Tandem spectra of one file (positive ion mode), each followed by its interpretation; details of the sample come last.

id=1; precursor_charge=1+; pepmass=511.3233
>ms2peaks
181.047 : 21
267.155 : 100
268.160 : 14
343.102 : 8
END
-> The ion is C26H48NaO8+. Retention time: 3.0 min.

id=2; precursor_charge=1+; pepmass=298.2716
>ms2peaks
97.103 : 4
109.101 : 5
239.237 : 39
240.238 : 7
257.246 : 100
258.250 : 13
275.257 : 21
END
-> Assigned ions: 257.246 C16H33O2+, 239.237 C16H31O+, 109.101 C8H13+, 97.103 C7H13+. The ion is C18H36NO2+. Retention time: 7.6 min.

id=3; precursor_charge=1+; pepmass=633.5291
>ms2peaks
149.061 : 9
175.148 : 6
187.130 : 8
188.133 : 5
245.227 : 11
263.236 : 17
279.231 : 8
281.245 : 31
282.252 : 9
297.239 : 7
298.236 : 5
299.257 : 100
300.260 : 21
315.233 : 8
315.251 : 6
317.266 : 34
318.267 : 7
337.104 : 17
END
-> The ion is C36H73O8+. Likely class: Fatty Acyls. Retention time: 5.6 min.

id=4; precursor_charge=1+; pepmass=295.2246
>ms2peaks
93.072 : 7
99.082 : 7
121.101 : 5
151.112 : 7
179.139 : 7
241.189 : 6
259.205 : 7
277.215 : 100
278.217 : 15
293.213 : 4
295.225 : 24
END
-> Peaks explained: 277.215 C18H29O2+, 259.205 C18H27O+. Ion C18H31O3+, likely [M+H]+ of C18H30O3; structure open. Retention time: 6.1 min.

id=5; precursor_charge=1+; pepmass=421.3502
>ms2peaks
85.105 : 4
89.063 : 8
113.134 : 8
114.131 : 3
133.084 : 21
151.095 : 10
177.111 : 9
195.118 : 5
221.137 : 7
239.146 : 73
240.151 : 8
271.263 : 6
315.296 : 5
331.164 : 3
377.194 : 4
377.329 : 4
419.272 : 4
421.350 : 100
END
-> Fragments: 271.263 C17H35O2+, 239.146 C10H23O6+, 151.095 C6H15O4+. Ion C23H49O6+, likely [M+H]+ of C23H48O6; structure open. Likely class: Organooxygen compounds. Retention time: 6.6 min.
Ranked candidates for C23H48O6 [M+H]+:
  2-[2-[2-[2-(2-tridecoxyethoxy)ethoxy]ethoxy]ethoxy]ethanol, CCCCCCCCCCCCCOCCOCCOCCOCCOCCO: 46%
  CC(C)CC(C)CC(C)CC(C)COCCOCCOCCOCCOCCO: 4%
  CC(C)CC(C)CCCC(C)CCOCCOCCOCCOCCOCCO: 3%
  other: 47%

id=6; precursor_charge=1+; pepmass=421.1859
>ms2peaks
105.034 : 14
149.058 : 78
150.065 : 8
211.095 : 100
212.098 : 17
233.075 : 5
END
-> Fragments: 211.095 C11H15O4+, 149.058 C9H9O2+, 105.034 C7H5O+. The ion is C22H29O8+. Likely class: Benzene and substituted derivatives. Retention time: 3.3 min.

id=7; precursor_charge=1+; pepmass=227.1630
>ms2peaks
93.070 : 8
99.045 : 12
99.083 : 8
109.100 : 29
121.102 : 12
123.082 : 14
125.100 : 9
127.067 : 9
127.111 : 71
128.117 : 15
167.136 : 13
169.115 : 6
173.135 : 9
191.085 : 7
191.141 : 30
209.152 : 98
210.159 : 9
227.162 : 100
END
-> Main product ions: 209.152 C13H21O2+, 191.141 C13H19O+, 127.111 C8H15O+, 109.100 C8H13+. Ion C13H23O3+, likely [M+H]+ of C13H22O3; structure open. Retention time: 2.9 min.

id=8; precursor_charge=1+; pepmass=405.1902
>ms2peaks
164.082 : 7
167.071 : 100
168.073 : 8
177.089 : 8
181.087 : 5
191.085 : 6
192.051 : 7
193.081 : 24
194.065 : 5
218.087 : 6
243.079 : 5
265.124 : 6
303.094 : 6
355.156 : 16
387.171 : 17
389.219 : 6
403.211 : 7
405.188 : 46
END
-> Main product ions: 355.156 C21H23O5+, 191.085 C15H11+, 167.071 C9H11O3+. The ion is C22H29O7+. Retention time: 3.0 min.
Ranked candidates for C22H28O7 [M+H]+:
  COc1cc(CCC(=O)CC(O)CCc2cc(OC)c(O)c(OC)c2)ccc1O: 10%
  other: 90%

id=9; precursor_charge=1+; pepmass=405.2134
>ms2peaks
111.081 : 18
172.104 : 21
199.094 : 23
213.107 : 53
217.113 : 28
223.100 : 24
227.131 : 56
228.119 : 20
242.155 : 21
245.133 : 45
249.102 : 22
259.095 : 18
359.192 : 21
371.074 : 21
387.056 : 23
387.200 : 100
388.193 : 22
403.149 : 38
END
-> Main product ions: 387.200 C23H26F3N2+, 359.192 C21H25F2N2O+, 259.095 C16H13F2O+, 245.133 C16H18FO+, 242.155 C16H20NO+, 199.094 C11H13F2O+. C23H28F3N2O+ fits the precursor and fragments; [M+H]+ of C23H27F3N2O. Structure not assigned. Retention time: 3.9 min.

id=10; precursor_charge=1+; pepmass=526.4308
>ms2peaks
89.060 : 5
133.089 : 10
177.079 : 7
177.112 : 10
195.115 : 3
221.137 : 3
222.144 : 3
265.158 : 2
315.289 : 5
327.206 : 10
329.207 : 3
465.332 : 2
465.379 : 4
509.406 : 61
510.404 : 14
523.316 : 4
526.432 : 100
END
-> Peaks explained: 510.404 C26H56NO8+, 509.406 C27H57O8+, 465.379 C25H53O7+, 195.115 C15H15+. The ion is C27H60NO8+. Likely class: Organooxygen compounds. Retention time: 6.7 min.

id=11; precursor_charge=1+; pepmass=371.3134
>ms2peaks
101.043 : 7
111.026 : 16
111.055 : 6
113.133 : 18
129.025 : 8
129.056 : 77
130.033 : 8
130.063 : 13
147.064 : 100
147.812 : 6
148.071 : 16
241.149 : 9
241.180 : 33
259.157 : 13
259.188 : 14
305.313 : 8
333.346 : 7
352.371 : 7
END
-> Peaks explained: 241.180 C14H25O3+, 147.064 C6H11O4+, 129.056 C6H9O3+, 113.133 C8H17+. The ion is C22H43O4+. Retention time: 8.4 min.

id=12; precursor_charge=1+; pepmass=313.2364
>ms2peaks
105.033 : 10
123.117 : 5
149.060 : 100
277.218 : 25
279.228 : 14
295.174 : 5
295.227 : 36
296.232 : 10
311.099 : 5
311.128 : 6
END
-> Assigned ions: 295.227 C18H31O3+, 277.218 C18H29O2+, 149.060 C9H9O2+, 105.033 C7H5O+. Ion C18H33O4+, likely [M+H]+ of C18H32O4; structure open. Retention time: 5.2 min.

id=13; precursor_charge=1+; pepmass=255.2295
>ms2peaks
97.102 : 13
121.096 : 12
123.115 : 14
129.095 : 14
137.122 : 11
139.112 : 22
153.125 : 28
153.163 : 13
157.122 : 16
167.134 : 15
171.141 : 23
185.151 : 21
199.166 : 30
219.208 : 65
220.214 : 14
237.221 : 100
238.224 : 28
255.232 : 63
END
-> The ion is C16H31O2+. Retention time: 5.7 min.

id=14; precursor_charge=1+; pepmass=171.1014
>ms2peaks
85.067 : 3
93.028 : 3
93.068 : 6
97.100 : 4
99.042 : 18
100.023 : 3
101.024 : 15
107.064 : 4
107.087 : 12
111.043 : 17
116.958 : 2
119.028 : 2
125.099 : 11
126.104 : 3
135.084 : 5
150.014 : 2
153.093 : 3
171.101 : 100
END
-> Peaks explained: 111.043 C6H7O2+, 107.087 C8H11+, 101.024 C4H5O3+, 99.042 C5H7O2+. Ion C9H15O3+, likely [M+H]+ of C9H14O3; structure open. Retention time: 4.0 min.

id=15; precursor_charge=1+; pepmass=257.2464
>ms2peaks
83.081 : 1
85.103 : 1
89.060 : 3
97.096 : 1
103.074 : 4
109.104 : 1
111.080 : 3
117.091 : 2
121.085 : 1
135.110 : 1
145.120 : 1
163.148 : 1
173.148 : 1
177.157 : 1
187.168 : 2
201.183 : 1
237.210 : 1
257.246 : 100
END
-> Peaks explained: 201.183 C12H25O2+, 187.168 C11H23O2+, 117.091 C6H13O2+, 111.080 C7H11O+, 103.074 C5H11O2+. Ion C16H33O2+, likely [M+H]+ of C16H32O2; structure open. Likely class: Fatty Acyls. Retention time: 7.6 min.
Ranked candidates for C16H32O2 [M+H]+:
  Methyl pentadecanoate, CCCCCCCCCCCCCCC(=O)OC: 31%
  Palmitic acid, CCCCCCCCCCCCCCCC(=O)O: 3%
  other: 66%

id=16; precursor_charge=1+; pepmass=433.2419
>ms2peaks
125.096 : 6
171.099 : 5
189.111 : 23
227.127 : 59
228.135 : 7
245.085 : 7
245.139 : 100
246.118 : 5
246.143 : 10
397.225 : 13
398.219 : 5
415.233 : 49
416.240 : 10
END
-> Fragment formulas: 415.233 C21H35O8+, 245.139 C12H21O5+, 227.127 C12H19O4+, 189.111 C9H17O4+. Best ion formula, uncertain: C21H37O9+. Retention time: 4.3 min.

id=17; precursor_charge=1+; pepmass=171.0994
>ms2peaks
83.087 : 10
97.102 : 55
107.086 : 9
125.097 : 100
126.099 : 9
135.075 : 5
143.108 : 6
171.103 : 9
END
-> Main product ions: 125.097 C8H13O+, 97.102 C7H13+. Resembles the [M+H]+ spectrum of Azelaic acid (O=C(O)CCCCCCCC(=O)O, m/z 189.1121); the precursor differs by -H2O. 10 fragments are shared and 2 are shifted. Ion formula C9H15O3+. Likely change: water lost: an anhydro form, or an in-source dehydration ion of the same compound. The formula is firmer than the structure. Retention time: 3.1 min.

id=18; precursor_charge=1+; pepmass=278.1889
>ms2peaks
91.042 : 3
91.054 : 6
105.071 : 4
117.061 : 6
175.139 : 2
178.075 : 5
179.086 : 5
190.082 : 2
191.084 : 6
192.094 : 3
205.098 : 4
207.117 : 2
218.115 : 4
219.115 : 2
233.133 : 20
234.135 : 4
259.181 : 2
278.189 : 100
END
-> Assigned ions: 233.133 C18H17+, 191.084 C15H11+, 179.086 C14H11+, 91.054 C7H7+. The ion is C20H24N+. Retention time: 4.2 min.

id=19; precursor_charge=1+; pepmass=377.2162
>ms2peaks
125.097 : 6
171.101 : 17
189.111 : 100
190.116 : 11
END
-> Assigned ions: 189.111 C9H17O4+, 171.101 C9H15O3+, 125.097 C8H13O+. The ion is C18H33O8+. Likely class: Fatty Acyls. Retention time: 3.1 min.

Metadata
Source given for the study: environmental samples
MS platform: maXis
This injection: treatment: cadaver decomposition; method: reverse phase C18, positive ESI, maXis II; setting: semi-arid steppe facility; material: soil swab near human cadaver
Study: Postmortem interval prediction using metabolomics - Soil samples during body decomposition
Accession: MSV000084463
